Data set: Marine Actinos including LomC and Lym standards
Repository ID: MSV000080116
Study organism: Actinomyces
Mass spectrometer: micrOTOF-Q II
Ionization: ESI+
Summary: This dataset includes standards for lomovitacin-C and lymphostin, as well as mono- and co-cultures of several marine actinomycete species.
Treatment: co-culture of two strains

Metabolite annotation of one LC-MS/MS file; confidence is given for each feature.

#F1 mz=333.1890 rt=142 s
mz:163.075, h:1000; mz:165.089, h:331; mz:177.091, h:103; mz:164.076, h:81;
mz:195.100, h:51; mz:225.110, h:49; mz:239.128, h:49, ann:C9H15N6O2+ (loss of C3H10O3)
Ion C12H25N6O5+, likely [M+H]+ of C12H24N6O5; structure open. (p = 0.96).
Chance of each structure for C12H24N6O5 [M+H]+: 0.47 COCN(COC)c1nc(NCO)nc(N(COC)COC)n1; 0.30 COCNc1nc(N(CO)COC)nc(N(COC)COC)n1; 0.23 not listed

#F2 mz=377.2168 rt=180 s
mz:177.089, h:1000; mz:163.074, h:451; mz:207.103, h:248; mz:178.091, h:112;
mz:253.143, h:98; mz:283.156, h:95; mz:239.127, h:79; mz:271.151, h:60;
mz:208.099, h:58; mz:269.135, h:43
Level 3: C14H28N6O6 | [M+H]+ | COCN(CO)c1nc(N(COC)COC)nc(N(COC)COC)n1 or isomer

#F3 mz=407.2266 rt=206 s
mz:177.091, h:1000, ann:C11H13O2+; mz:163.072, h:330; mz:207.098, h:298; mz:253.145, h:251;
mz:239.130, h:152; mz:283.153, h:85; mz:208.100, h:54; mz:179.115, h:52;
mz:178.092, h:49; mz:269.136, h:48
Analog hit: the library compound | COCN(CO)c1nc(N(COC)COC)nc(N(COC)COC)n1 | [M+H]+ | delta +30.0106 | +CH2O. Ion C15H31N6O7+, neutral C15H30N6O7. Treat the relationship as a lead only.

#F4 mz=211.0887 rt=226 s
mz:211.087, h:1000, ann:precursor; mz:193.078, h:780, ann:C13H9N2+ (loss of H2O); mz:169.078, h:439, ann:C11H9N2+ (loss of C2H2O); mz:194.076, h:186;
mz:167.063, h:107; mz:170.081, h:82; mz:192.077, h:67; mz:185.070, h:67, ann:C11H9N2O+ (loss of C2H2);
mz:154.075, h:55; mz:140.044, h:53
Best structure, with high confidence: 1-acetyl beta carboline, CC(=O)c1nccc2c1[nH]c1ccccc12 (C13H10N2O, [M+H]+). Likely class: Harmala alkaloids. (p = 0.92).
Chance of each structure for C13H10N2O [M+H]+: 0.92 1-acetyl beta carboline, CC(=O)c1nccc2c1[nH]c1ccccc12; 0.08 not listed

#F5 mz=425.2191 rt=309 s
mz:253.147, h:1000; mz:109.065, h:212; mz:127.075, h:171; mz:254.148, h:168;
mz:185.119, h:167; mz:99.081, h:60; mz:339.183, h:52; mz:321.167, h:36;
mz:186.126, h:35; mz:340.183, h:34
Not annotated.

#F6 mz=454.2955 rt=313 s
mz:313.278, h:1000; mz:314.280, h:213; mz:282.281, h:188, ann:C18H36NO+; mz:350.307, h:58;
mz:283.283, h:39; mz:315.281, h:37; mz:257.252, h:33
Fragments are those of a lysophosphatidylethanolamine. Mass fits LPE 16:0, C21H44NO7P, as [M+H]+.

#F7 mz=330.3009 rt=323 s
mz:282.281, h:1000, ann:C18H36NO+ (loss of CH4O2); mz:294.279, h:391, ann:C19H36NO+ (loss of 2 H2O); mz:300.288, h:315, ann:C18H38NO2+ (loss of CH2O); mz:264.272, h:299, ann:C18H34N+ (loss of CH6O3);
mz:270.274, h:261; mz:252.275, h:204; mz:266.287, h:196, ann:C18H36N+ (loss of CH2O2 + H2O); mz:312.295, h:186;
mz:95.082, h:180; mz:330.305, h:172
Composition C19H40NO3+; not identified further. (p = 0.98)

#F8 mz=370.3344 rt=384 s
mz:311.297, h:1000, ann:C20H39O2+ (loss of C2H5NO); mz:368.317, h:292; mz:309.279, h:221, ann:C20H37O2+ (loss of C2H7NO); mz:106.089, h:193;
mz:312.300, h:107; mz:324.335, h:81; mz:88.076, h:62, ann:C4H10NO+; mz:352.324, h:59, ann:C22H42NO2+ (loss of H2O);
mz:310.290, h:58; mz:368.431, h:51
Composition C22H44NO3+; not identified further. (p = 0.92)

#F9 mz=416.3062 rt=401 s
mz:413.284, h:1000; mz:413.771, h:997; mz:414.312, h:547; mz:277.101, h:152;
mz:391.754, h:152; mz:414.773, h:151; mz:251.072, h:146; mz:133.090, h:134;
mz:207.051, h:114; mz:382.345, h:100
Not annotated.

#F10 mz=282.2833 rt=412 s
mz:282.283, h:1000; mz:240.270, h:806, ann:C16H34N+ (loss of C2H2O); mz:95.086, h:597, ann:C7H11+; mz:107.086, h:538, ann:C8H11+;
mz:93.071, h:498, ann:C7H9+; mz:100.077, h:468, ann:C5H10NO+; mz:247.246, h:411; mz:121.103, h:397, ann:C9H13+;
mz:109.102, h:387, ann:C8H13+; mz:265.255, h:368, ann:C18H33O+ (loss of NH3)
Composition C18H36NO+; not identified further. (p = 0.99)

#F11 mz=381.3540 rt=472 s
mz:381.353, h:1000, ann:precursor; mz:145.103, h:499, ann:C11H13+; mz:159.118, h:372, ann:C12H15+; mz:133.102, h:237, ann:C10H13+;
mz:147.117, h:233, ann:C11H15+; mz:105.070, h:221, ann:C8H9+; mz:95.086, h:200, ann:C7H11+; mz:131.087, h:190, ann:C10H11+;
mz:109.105, h:150; mz:199.151, h:135
Composition C28H45+; not identified further. Likely class: Steroids and steroid derivatives. (p = 0.97)

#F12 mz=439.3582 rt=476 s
mz:439.359, h:1000, ann:precursor; mz:301.220, h:32, ann:C20H29O2+; mz:287.238, h:31, ann:C20H31O+; mz:149.099, h:27;
mz:135.114, h:19; mz:133.102, h:18, ann:C10H13+; mz:233.173, h:18; mz:421.348, h:17, ann:C30H45O+ (loss of H2O);
mz:137.129, h:16; mz:121.101, h:14, ann:C9H13+
Composition C30H47O2+; not identified further. (p = 0.97)

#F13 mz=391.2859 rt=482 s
mz:177.092, h:1000, ann:C11H13O2+; mz:149.024, h:950, ann:C8H5O3+; mz:207.107, h:283; mz:389.248, h:261;
mz:150.024, h:88; mz:178.096, h:56; mz:283.168, h:53; mz:111.059, h:52;
mz:193.121, h:48, ann:C12H17O2+; mz:119.086, h:43, ann:C9H11+
Composition C24H39O4+; not identified further. Likely class: Benzene and substituted derivatives. (p = 0.95)

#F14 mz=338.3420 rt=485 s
mz:338.343, h:1000, ann:precursor; mz:303.304, h:795, ann:C22H39+ (loss of H2O + NH3); mz:321.318, h:738, ann:C22H41O+ (loss of NH3); mz:121.102, h:680, ann:C9H13+;
mz:97.097, h:636; mz:107.084, h:547, ann:C8H11+; mz:296.331, h:527, ann:C20H42N+ (loss of C2H2O); mz:95.086, h:507, ann:C7H11+;
mz:135.117, h:374, ann:C10H15+; mz:128.107, h:369, ann:C7H14NO+
Composition C22H44NO+; not identified further. (p = 1.00)

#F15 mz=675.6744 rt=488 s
mz:338.341, h:1000, ann:C22H44NO+; mz:321.314, h:377, ann:C22H41O+; mz:303.304, h:297; mz:339.343, h:240;
mz:322.316, h:90; mz:304.309, h:67; mz:135.117, h:49, ann:C10H15+; mz:97.100, h:45, ann:C7H13+;
mz:114.092, h:45, ann:C6H12NO+; mz:95.085, h:40, ann:C7H11+
Composition C44H87N2O2+; not identified further. Likely class: Fatty Acyls. (p = 1.00)

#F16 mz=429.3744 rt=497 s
mz:429.373, h:1000, ann:precursor; mz:411.363, h:193, ann:C29H47O+ (loss of H2O); mz:393.353, h:84, ann:C29H45+ (loss of 2 H2O); mz:95.086, h:67, ann:C7H11+;
mz:412.368, h:63; mz:426.366, h:56; mz:175.116, h:47; mz:271.211, h:46;
mz:427.354, h:45; mz:157.101, h:38, ann:C12H13+
Composition C29H49O2+; not identified further. (p = 0.99)

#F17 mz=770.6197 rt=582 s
mz:262.255, h:1000, ann:C18H32N+; mz:263.255, h:241; mz:280.267, h:156, ann:C18H34NO+; mz:250.253, h:132, ann:C17H32N+;
mz:572.544, h:79, ann:C38H70NO2+; mz:281.270, h:39; mz:94.064, h:32; mz:245.227, h:31
Ion C44H84NO9+, likely [M+H]+ of C44H83NO9; structure open. Likely class: Sphingolipids. (p = 0.94)
